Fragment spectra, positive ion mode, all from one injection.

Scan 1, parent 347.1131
183.0290:100[C8H7O5+] 191.0697:52[C11H11O3+] 163.0750:14[C10H11O2+] 347.1129:9[precursor] 168.0061:8 184.0315:7 192.0730:6 151.0760:5[C9H11O2+] 148.0523:4
Call: Likely formula C18H18O7 ([M+H]+, ion C18H19O7+). (p = 1.00). tR 308 s.

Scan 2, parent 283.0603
225.0546:100[C14H9O3+ loss of C2H2O2] 283.0602:89[precursor] 253.0497:74[C15H9O4+ loss of CH2O] 197.0599:19[C13H9O2+ loss of C3H2O3] 226.0586:13 254.0534:10 169.0647:10[C12H9O+] 141.0697:9 227.0706:9[C14H11O3+ loss of C2O2] 183.0443:6[C12H7O2+]
Call: Likely formula C16H10O5 ([M+H]+, ion C16H11O5+). (p = 0.99). tR 313 s.
Ranked candidates for C16H10O5 [M+H]+: Pseudobaptigenin, O=c1c(-c2ccc3c(c2)OCO3)coc2cc(O)ccc12 (21%); Dehydromaackiain, Oc1ccc2c(c1)OCc1c-2oc2cc3c(cc12)OCO3 (6%); something else (73%)

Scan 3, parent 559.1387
291.0627:100[C16H12NaO4+] 285.0757:21[C16H13O5+] 292.0659:20 288.0546:12 297.0596:5 286.0792:4
Call: Ion formula C32H24NaO8+; adduct and structure open. (p = 0.94). tR 317 s.

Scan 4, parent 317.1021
183.0288:100[C8H7O5+] 161.0599:27[C10H9O2+] 317.1022:15[precursor] 133.0648:9[C9H9O+] 168.0055:8 184.0320:8 162.0630:3
Call: Level 3: related to the [M+H]+ ion of isosakuranetin, COc1ccc(C2CC(=O)c3c(O)cc(O)cc3O2)cc1, with +CH2O (+30.0106 Da). Ion C17H17O6+, neutral C17H16O6. Treat the relationship as a lead only. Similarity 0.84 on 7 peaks. tR 331 s.

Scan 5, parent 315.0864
315.0866:100[precursor] 300.0630:76[C16H12O6+•] 272.0677:18[C15H12O5+•] 301.0677:13 168.0057:13[C7H4O5+•] 186.0161:4 273.0712:3 133.0655:2
Call: Pectolinarigenin, COc1ccc(-c2cc(=O)c3c(O)c(OC)c(O)cc3o2)cc1 or a close isomer (C17H14O6, [M+H]+). (p = 0.93). tR 334 s.
Ranked candidates for C17H14O6 [M+H]+: Pectolinarigenin, COc1ccc(-c2cc(=O)c3c(O)c(OC)c(O)cc3o2)cc1 (47%); ladanein, COc1ccc(-c2cc(=O)c3c(O)c(O)c(OC)cc3o2)cc1 (7%); something else (46%)

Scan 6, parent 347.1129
213.0394:100[C9H9O6+] 198.0159:37[C8H6O6+•] 216.0267:17[C8H8O7+•] 152.0105:11[C7H4O4+•] 214.0426:8 161.0601:5[C10H9O2+] 199.0201:4 347.1124:4[precursor]
Call: Likely formula C18H18O7 ([M+H]+, ion C18H19O7+). (p = 0.99). tR 339 s.

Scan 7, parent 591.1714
285.0753:100[C16H13O5+] 269.0833:23 286.0780:16 145.0509:4
Call: Ion formula C28H31O14+; adduct and structure open. Likely class: Flavonoids. (p = 0.96). tR 320 s.

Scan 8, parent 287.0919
167.0341:100[C8H7O4+] 147.0441:40[C9H7O2+] 287.0912:16[precursor] 119.0500:15[C8H7O+] 285.0752:10 168.0377:6 148.0457:5
Call: Putatively Sakuranetin (C16H14O5, [M+H]+): COc1cc(O)c2c(c1)OC(c1ccc(O)cc1)CC2=O Stereochemistry is not determined. tR 343 s.

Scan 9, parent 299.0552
299.0549:100[precursor] 269.0442:21[C15H9O5+ loss of CH2O] 123.0078:11 241.0491:10[C14H9O4+ loss of C2H2O2] 119.0495:5[C8H7O+] 243.0646:4[C14H11O4+ loss of C2O2] 271.0586:4 225.0553:4[C14H9O3+ loss of C2H2O3] 147.0435:4[C9H7O2+] 270.0489:3
Call: Ion formula C16H11O6+; adduct and structure open. (p = 1.00). tR 332 s.

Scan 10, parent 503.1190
299.0545:100[C16H11O6+] 300.0587:19 270.0834:15 269.0809:10[C16H13O4+] 127.0396:5[C6H7O3+] 341.0670:4 271.0867:3 187.0587:3
Call: Ion formula C24H23O12+; adduct and structure open. (p = 0.97). tR 308 s.

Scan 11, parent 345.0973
315.0502:100[C16H11O7+ loss of C2H6] 345.0973:93[precursor] 312.0632:77[C17H12O6+•] 330.0739:24[C17H14O7+•] 240.0782:19 316.0534:16 313.0663:12 213.0396:8[C9H9O6+] 284.0679:5 287.0559:5[C15H11O6+ loss of C3H6O]
Call: C18H16O7, [M+H]+: Nevadensin or an isomer (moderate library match). COc1ccc(-c2cc(=O)c3c(O)c(OC)c(O)c(OC)c3o2)cc1. tR 347 s.

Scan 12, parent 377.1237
213.0395:100[C9H9O6+] 198.0159:28[C8H6O6+•] 191.0704:15[C11H11O3+] 216.0266:12[C8H8O7+•] 214.0433:9 377.1238:7[precursor] 152.0103:5
Call: Likely formula C19H20O8 ([M+H]+, ion C19H21O8+). Likely class: Flavonoids. (p = 0.99). tR 315 s.
Ranked candidates for C19H20O8 [M+H]+: COc1ccc(C2CC(=O)c3c(O)c(OC)c(OC)c(O)c3O2)cc1OC (in silico) (12%); COc1ccc(C2CC(=O)c3c(O)c(O)c(OC)c(OC)c3O2)cc1OC (in silico) (4%); COc1ccc(C2CC(=O)c3c(O)c(OC)c(O)c(OC)c3O2)cc1OC (in silico) (3%); something else (81%)

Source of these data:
Source given for the study: food fermentation metagenome
Mass spectrometer: maXis
Study design: Global FoodOmics study of food samples including chocolate, tea, egg, dairy and others from a plate of fermented or ethanol-extracted foods. Runs are different food items analysed by LC-MS/MS, plus solvent blanks and standards. The design is a survey of food types rather than a treatment comparison.
Material: plant
Method: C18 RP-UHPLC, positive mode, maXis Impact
Extract: ethanol
Food item: relief tonics
Study: GFOP - Food - Plate6 chocolate tea egg
